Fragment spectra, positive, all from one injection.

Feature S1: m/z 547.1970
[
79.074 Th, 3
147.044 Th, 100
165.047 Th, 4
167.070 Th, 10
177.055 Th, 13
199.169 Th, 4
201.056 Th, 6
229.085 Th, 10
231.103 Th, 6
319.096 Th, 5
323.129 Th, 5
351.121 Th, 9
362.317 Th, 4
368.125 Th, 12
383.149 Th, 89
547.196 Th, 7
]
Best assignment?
The ion is C31H31O9+. Retention 5.2 min.
Fragment ions: 147.044 C9H7O2+ | 167.070 C9H11O3+ | 177.055 C10H9O3+ | 201.056 C12H9O3+ | 231.103 C14H15O3+ | 319.096 C20H15O4+ | 323.129 C20H19O4+ | 383.149 C22H23O6+ | 547.196 precursor

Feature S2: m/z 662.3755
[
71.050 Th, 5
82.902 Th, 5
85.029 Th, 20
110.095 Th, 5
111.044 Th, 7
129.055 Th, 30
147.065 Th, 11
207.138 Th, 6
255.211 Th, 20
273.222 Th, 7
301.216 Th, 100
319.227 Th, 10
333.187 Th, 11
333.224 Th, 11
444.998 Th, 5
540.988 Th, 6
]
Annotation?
Ion C32H56NO13+, likely [M+NH4]+ of C32H52O13; structure open. Class: Prenol lipids. Retention 5.2 min.
Fragment ions: 71.050 C4H7O+ | 85.029 C4H5O2+ | 111.044 C6H7O2+ | 129.055 C6H9O3+ | 147.065 C6H11O4+ | 207.138 C13H19O2+ | 255.211 C19H27+ | 273.222 C19H29O+ | 301.216 C20H29O2+ | 319.227 C20H31O3+ | 333.187 C23H25O2+

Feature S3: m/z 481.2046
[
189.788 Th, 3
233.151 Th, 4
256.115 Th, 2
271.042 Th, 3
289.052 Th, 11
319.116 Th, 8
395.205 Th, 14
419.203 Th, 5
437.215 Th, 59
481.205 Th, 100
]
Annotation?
Ion C22H34NaO10+, likely [M+Na]+ of C22H34O10; structure open. Retention 5.2 min.
Chance of each structure for C22H34O10 [M+Na]+: CC1=CC(=O)CC(C)(C)C1CCC(C)OC1OC(COC(=O)CC(=O)O)C(O)C(O)C1O: 0.35 | not listed: 0.65
Fragment ions: 233.151 C13H22NaO2+ | 319.116 C15H20NaO6+ | 395.205 C19H32NaO7+ (C3H2O3 lost) | 437.215 C21H34NaO8+ (CO2 lost) | 481.205 precursor

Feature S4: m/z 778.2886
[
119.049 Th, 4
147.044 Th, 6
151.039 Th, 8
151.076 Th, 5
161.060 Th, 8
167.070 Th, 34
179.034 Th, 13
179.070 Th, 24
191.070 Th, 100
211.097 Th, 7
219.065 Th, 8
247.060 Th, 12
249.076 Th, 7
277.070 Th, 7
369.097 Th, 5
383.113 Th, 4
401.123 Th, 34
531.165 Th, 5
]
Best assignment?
Ion C37H48NO17+, likely [M+NH4]+ of C37H44O17; structure open. Retention 5.1 min.
Fragment ions: 147.044 C9H7O2+ | 151.039 C8H7O3+ | 151.076 C9H11O2+ | 161.060 C10H9O2+ | 167.070 C9H11O3+ | 179.034 C9H7O4+ | 179.070 C10H11O3+ | 191.070 C11H11O3+ | 211.097 C11H15O4+ | 219.065 C12H11O4+ | 247.060 C13H11O5+ | 249.076 C13H13O5+ | 277.070 C14H13O6+ | 369.097 C20H17O7+ | 401.123 C21H21O8+

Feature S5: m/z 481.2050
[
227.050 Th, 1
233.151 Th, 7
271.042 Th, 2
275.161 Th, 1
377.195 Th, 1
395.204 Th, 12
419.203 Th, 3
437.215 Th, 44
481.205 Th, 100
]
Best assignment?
Ion C22H34NaO10+, likely [M+Na]+ of C22H34O10; structure open. Retention 5.1 min.
Chance of each structure for C22H34O10 [M+Na]+: CC1=CC(=O)CC(C)(C)C1CCC(C)OC1OC(COC(=O)CC(=O)O)C(O)C(O)C1O: 0.35 | not listed: 0.65
Fragment ions: 233.151 C13H22NaO2+ | 271.042 C9H12NaO8+ | 395.204 C19H32NaO7+ (C3H2O3 lost) | 437.215 C21H34NaO8+ (CO2 lost) | 481.205 precursor

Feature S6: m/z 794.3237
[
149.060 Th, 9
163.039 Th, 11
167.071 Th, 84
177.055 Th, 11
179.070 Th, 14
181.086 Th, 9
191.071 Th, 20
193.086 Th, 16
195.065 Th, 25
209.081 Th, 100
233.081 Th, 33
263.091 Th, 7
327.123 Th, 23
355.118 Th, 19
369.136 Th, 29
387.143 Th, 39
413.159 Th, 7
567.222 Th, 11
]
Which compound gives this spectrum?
Ion C38H52NO17+, likely [M+NH4]+ of C38H48O17; structure open. Retention 5.2 min.
Fragment ions: 149.060 C9H9O2+ | 163.039 C9H7O3+ | 167.071 C9H11O3+ | 177.055 C10H9O3+ | 179.070 C10H11O3+ | 181.086 C10H13O3+ | 191.071 C11H11O3+ | 193.086 C11H13O3+ | 195.065 C10H11O4+ | 209.081 C11H13O4+ | 233.081 C13H13O4+ | 327.123 C19H19O5+ | 355.118 C20H19O6+ | 369.136 C21H21O6+ | 413.159 C23H25O7+

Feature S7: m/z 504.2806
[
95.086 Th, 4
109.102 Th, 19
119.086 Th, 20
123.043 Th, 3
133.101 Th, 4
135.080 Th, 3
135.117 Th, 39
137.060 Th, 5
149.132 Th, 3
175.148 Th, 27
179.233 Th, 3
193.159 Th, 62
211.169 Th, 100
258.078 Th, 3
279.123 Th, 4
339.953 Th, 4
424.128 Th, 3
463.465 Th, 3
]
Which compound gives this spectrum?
Ion C24H42NO10+, likely [M+NH4]+ of C24H38O10; structure open. Class: Fatty Acyls. Retention 5.1 min.
Fragment ions: 109.102 C8H13+ | 119.086 C9H11+ | 135.117 C10H15+ | 137.060 C8H9O2+ | 175.148 C13H19+ | 193.159 C13H21O+ | 211.169 C13H23O2+

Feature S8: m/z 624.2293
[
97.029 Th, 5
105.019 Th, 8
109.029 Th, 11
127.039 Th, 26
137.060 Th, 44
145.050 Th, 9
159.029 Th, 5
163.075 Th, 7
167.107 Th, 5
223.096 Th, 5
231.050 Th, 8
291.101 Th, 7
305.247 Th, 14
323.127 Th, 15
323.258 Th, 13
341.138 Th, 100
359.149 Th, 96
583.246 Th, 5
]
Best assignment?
Ion C29H38NO14+, likely [M+NH4]+ of C29H34O14; structure open. Class: Lignan glycosides. Retention 5.3 min.
Fragment ions: 97.029 C5H5O2+ | 105.019 C3H5O4+ | 109.029 C6H5O2+ | 127.039 C6H7O3+ | 137.060 C8H9O2+ | 145.050 C6H9O4+ | 159.029 C6H7O5+ | 163.075 C10H11O2+ | 167.107 C10H15O2+ | 341.138 C20H21O5+ | 359.149 C20H23O6+

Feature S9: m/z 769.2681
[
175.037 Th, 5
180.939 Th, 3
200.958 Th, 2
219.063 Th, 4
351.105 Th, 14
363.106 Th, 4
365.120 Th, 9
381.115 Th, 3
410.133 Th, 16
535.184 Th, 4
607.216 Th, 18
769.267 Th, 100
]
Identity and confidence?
Ion C37H46NaO16+, likely [M+Na]+ of C37H46O16; structure open. Retention 5.1 min.
Chance of each structure for C37H46O16 [M+Na]+: COc1cc(C2OCC3C(c4cc(OC)c(OC(CO)C(O)c5ccc(OC6OC(CO)C(O)C(O)C6O)c(OC)c5)c(OC)c4)OCC23)ccc1O (in silico): 0.14 | COc1cc(C2OC(c3cc(OC)c(OC(CO)C(O)c4ccc(OC5OC(CO)C(O)C(O)C5O)c(OC)c4)c(OC)c3)C3COCC23)ccc1O: 0.04 | not listed: 0.82
Fragment ions: 175.037 C8H8NaO3+ | 219.063 C10H12NaO4+ | 351.105 C15H20NaO8+ | 363.106 C16H20NaO8+ | 365.120 C25H17O3+ | 381.115 C25H17O4+ | 410.133 C30H18O2+• | 535.184 C26H31O12+ | 607.216 C31H36NaO11+ | 769.267 precursor

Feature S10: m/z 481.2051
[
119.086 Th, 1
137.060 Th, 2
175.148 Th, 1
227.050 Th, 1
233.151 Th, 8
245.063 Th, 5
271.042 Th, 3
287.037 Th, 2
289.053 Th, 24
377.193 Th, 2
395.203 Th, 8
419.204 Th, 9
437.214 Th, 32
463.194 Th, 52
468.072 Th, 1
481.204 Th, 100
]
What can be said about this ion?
Ion C22H34NaO10+, likely [M+Na]+ of C22H34O10; structure open. Retention 5.2 min.
Chance of each structure for C22H34O10 [M+Na]+: CC1=CC(O)CC(C)(C)C1C=CC(C)OC1OC(COC(=O)CC(=O)O)C(O)C(O)C1O (in silico): 0.10 | CC1=C(C=CC(C)O)C(C)(C)CC(OC2OC(COC(=O)CC(=O)O)C(O)C(O)C2O)C1 (in silico): 0.04 | not listed: 0.86
Fragment ions: 233.151 C13H22NaO2+ | 245.063 C8H14NaO7+ | 289.053 C9H14NaO9+ | 377.193 C19H30NaO6+ | 437.214 C21H34NaO8+ (CO2 lost) | 463.194 C22H32NaO9+ (H2O lost) | 481.204 precursor

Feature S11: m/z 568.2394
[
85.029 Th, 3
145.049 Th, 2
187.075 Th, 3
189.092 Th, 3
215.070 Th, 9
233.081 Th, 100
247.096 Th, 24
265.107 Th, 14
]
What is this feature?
Ion C27H38NO12+, likely [M+NH4]+ of C27H34O12; structure open. Class: Lignan glycosides. Retention 5.2 min.
Fragment ions: 233.081 C13H13O4+ | 247.096 C14H15O4+ | 265.107 C14H17O5+

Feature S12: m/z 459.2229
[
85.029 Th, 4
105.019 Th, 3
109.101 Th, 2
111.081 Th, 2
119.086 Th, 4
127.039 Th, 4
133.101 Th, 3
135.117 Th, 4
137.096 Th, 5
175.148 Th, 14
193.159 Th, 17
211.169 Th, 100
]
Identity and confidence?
The ion is C22H35O10+. Class: Fatty Acyls. Retention 5.2 min.
Fragment ions: 85.029 C4H5O2+ | 127.039 C6H7O3+ | 135.117 C10H15+ | 137.096 C9H13O+ | 175.148 C13H19+ | 193.159 C13H21O+ | 211.169 C13H23O2+

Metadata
Sample origin: Schoenoplectus pungens
MS platform: Orbitrap Fusion
Study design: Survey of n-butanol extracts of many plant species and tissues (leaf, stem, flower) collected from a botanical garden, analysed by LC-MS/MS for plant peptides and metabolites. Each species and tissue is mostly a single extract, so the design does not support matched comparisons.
This injection: setting: botanical garden, adult live plants; material: stem
Study: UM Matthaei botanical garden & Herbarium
